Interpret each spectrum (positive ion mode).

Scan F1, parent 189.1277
189.1268:100[precursor] 147.1168:48[C11H15+ (loss of C2H2O)] 156.0933:46[C12H12+•] 145.1009:41[C11H13+ (loss of C2H4O)] 159.0811:38[C11H11O+ (loss of C2H6)] 171.1161:30[C13H15+ (loss of H2O)] 146.1062:26 130.0772:20[C10H10+•] 117.0688:18[C9H9+ (loss of C4H8O)] 131.0852:18[C10H11+ (loss of C3H6O)]
Result: Ion formula C13H17O+; adduct and structure open. (p = 0.93). tR 3.1 min.

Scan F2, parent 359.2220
109.1016:100[C8H13+] 189.0910:27[C12H13O2+] 359.2206:23[precursor] 161.0960:13[C11H13O+] 110.1053:9 143.0853:9[C11H11+] 105.0712:9 133.1014:7[C10H13+] 127.1118:7[C8H15O+] 341.2112:6[C22H29O3+ (loss of H2O)]
Result: Ion formula C22H31O4+; adduct and structure open. (p = 1.00). tR 3.4 min.

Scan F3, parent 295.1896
277.1792:100[C17H25O3+ (loss of H2O)] 137.0601:81[C8H9O2+] 249.1835:28[C16H25O2+ (loss of CH2O2)] 231.1741:21[C16H23O+ (loss of CH2O2 + H2O)] 278.1800:10 109.0646:10[C7H9O+] 138.0612:9 105.0701:8[C8H9+] 215.1473:7 295.1902:7[precursor]
Result: Ion C17H27O4+, likely [M+H]+ of C17H26O4; structure open. (p = 0.75). tR 4.3 min.

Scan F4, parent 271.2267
225.2206:100[C15H29O+ (loss of CH2O2)] 207.2100:56[C15H27+ (loss of CH2O2 + H2O)] 109.1007:44[C8H13+] 155.1427:38[C10H19O+] 217.1927:30 151.1492:24 226.2257:21 95.0861:21[C7H11+] 137.1326:20[C10H17+] 155.1088:13
Result: Ion formula C16H31O3+; adduct and structure open. (p = 1.00). tR 5.4 min.

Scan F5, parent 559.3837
233.1913:100[C16H25O+] 121.0648:50[C8H9O+] 133.0858:43[C6H13O3+] 277.2150:29[C18H29O2+] 147.0801:23[C10H11O+] 559.3853:22[precursor] 234.1933:21 149.0939:20 150.0685:19[C9H10O2+•] 105.0709:16[C8H9+]
Result: Ion formula C30H55O9+; adduct and structure open. Another ion of the same compound would help confirm this. (p = 0.97). tR 5.5 min.

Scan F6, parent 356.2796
227.1284:100[C12H19O4+] 121.0651:14[C8H9O+] 165.0904:12[C10H13O2+] 228.1312:9 133.0858:3 209.1165:3
Result: Ion formula C20H38NO4+; adduct and structure open. (p = 1.00). tR 5.5 min.

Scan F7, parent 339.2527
227.1274:100[C12H19O4+] 165.0912:52[C10H13O2+] 121.0651:33[C8H9O+] 228.1303:10 133.0876:9 209.1154:9 147.0820:8 122.0679:7 233.1917:6 166.0955:5
Result: Ion formula C20H35O4+; adduct and structure open. Another ion of the same compound would help confirm this. (p = 0.93). tR 5.6 min.

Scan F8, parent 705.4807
705.4791:100[precursor] 214.1425:29 180.1002:20 222.1843:17[C14H24NO+] 198.1101:16[C8H14N4O2+•] 283.2049:15[C20H27O+] 325.2139:14 456.3076:11 438.2965:9[C23H40N3O5+] 481.3234:7[C21H45N4O8+]
Result: Ion C38H65N4O8+, likely [M+H]+ of C38H64N4O8; structure open. Class: Peptidomimetics. (p = 0.95). tR 7.2 min.

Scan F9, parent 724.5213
707.4959:100[C38H67N4O8+ (loss of NH3)] 708.4972:38 602.3783:21 325.2128:20[C17H29N2O4+] 180.1016:19[C10H14NO2+] 283.2015:18[C15H27N2O3+] 198.1132:14[C10H16NO3+] 214.1430:14[C11H20NO3+] 709.5012:11 224.2005:10[C14H26NO+]
Result: Ion C38H70N5O8+, likely [M+NH4]+ of C38H66N4O8; structure open. Class: Peptidomimetics. (p = 0.98). tR 7.8 min.

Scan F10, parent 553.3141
553.3133:100[precursor] 187.0362:2[C9H8NaO3+] 441.1853:2[C23H30NaO7+] 215.0662:2 172.0519:2[C11H8O2+•] 149.0623:2 158.0350:2[C10H6O2+•] 431.2718:1 322.1003:1[C14H19NaO7+•] 231.0651:1[C13H11O4+]
Result: Ion C31H46NaO7+, likely [M+Na]+ of C31H46O7; structure open. Another ion of the same compound would help confirm this. (p = 0.92). tR 8.2 min.

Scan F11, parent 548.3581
149.0598:100[C9H9O2+] 548.3558:28[precursor] 105.0342:15[C7H5O+] 150.0639:10 531.3307:4 419.2030:3 305.1716:2 279.2340:2
Result: Ion C31H50NO7+, likely [M+NH4]+ of C31H46O7; structure open. (p = 0.99). tR 8.2 min.
Candidates for C31H46O7 [M+NH4]+, with the chance of each: CC(C)(C)CC(C)(C)c1ccc(OCCOCCOCCOCCOCCOC(=O)c2ccccc2)cc1 (in silico), p=16% | CCCCCCCCc1ccc(OCCOCCOCCOCCOCCOC(=O)c2ccccc2)cc1, p=14% | none of these, p=70%

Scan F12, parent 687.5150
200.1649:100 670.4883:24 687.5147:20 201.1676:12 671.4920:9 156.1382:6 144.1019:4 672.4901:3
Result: No confident match or formula. tR 9.2 min.

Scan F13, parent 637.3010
637.3019:100[precursor] 545.2540:63[C34H33N4O3+ (loss of C3H8O3)] 546.2559:23 605.2771:18[C36H37N4O5+ (loss of CH4O)] 563.2606:13 574.2519:13 573.2474:13[C35H33N4O4+ (loss of C2H8O2)] 564.2699:12[C34H36N4O4+•] 503.2429:12 535.2663:11[C30H37N3O6+•]
Result: Ion C37H41N4O6+, likely [M+H]+ of C37H40N4O6; structure open. (p = 0.94). tR 9.7 min.
Candidates for C37H40N4O6 [M+H]+, with the chance of each: C=Cc1c(C)c2cc3[nH]c(cc4nc(c(CC(=O)OC)c5nc(cc1[nH]2)C(C)=C5C(=O)OC)C(CCC(=O)OC)C4C)c(C)c3C=C, p=33% | C=Cc1cc2cc3[nH]c(cc4nc(cc5nc(cc1[nH]2)C(C)=C5CCC(=O)OC)C(CCC(=O)OC)=C4C)c(C)c3CCC(=O)OC, p=3% | none of these, p=64%

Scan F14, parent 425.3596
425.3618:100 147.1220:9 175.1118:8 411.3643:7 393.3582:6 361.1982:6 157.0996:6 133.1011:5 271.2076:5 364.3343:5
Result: No confident match or formula. tR 10.3 min.

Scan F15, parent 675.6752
338.3404:100[C22H44NO+] 339.3469:31 321.3147:15[C22H41O+] 673.4974:12 167.0868:8 125.0996:7 673.4127:7 135.1192:7 303.3056:7[C22H39+] 177.1606:6[C8H21N2O2+]
Result: Ion formula C44H87N2O2+; adduct and structure open. (p = 0.98). tR 10.3 min.

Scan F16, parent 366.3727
366.3719:100[precursor] 130.1580:17[C8H20N+] 284.2927:12[C18H38NO+ (loss of C6H10)] 198.1824:5 240.2287:5 142.1235:4[C8H16NO+]
Result: Ion C24H48NO+, likely [M+H]+ of C24H47NO; structure open. (p = 0.93). tR 10.6 min.
Candidates for C24H47NO [M+H]+, with the chance of each: CCCCCCC=CCCCCCCCC(=O)NCCCCCCCC (in silico), p=13% | amylamine-C19:1, CCCCCCCCC=CCCCCCCCCC(=O)NCCCCC, p=3% | none of these, p=84%

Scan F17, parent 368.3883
368.3881:100[precursor] 130.1589:11[C8H20N+] 312.3263:10[C20H42NO+ (loss of C4H8)] 256.2639:5[C16H34NO+] 313.3260:4 268.2672:4 366.3789:3 257.2712:2
Result: Ion C24H50NO+, likely [M+H]+ of C24H49NO; structure open. (p = 0.97). tR 11.4 min.
Candidates for C24H49NO [M+H]+, with the chance of each: N,N-dibutylhexadecanamide, CCCCCCCCCCCCCCCC(=O)N(CCCC)CCCC, p=29% | CCCCCCCCCCCCCCCC(=O)N(CC(C)C)CC(C)C (in silico), p=10% | none of these, p=61%

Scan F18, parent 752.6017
309.2790:100[C20H37O2+] 752.6026:43[precursor] 310.2835:29 311.2839:4 233.1923:3 680.4532:3 499.3426:3
Result: Ion C44H82NO8+, likely [M+NH4]+ of C44H78O8; structure open. (p = 0.92). tR 12.3 min.
Candidates for C44H78O8 [M+NH4]+, with the chance of each: CCCCCCCCC=CCCCCCCCC(=O)OCCOCCOCCOCCOCCOCCOc1ccc(CCCCCCCC)cc1 (in silico), p=20% | none of these, p=80%

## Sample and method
Sample origin: Cyanobacteria
MS platform: maXis
Study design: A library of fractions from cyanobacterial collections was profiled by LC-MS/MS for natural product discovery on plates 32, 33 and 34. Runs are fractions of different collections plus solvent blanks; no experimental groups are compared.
Dataset: Cyanobacteria Plate 32 33 34
Accession: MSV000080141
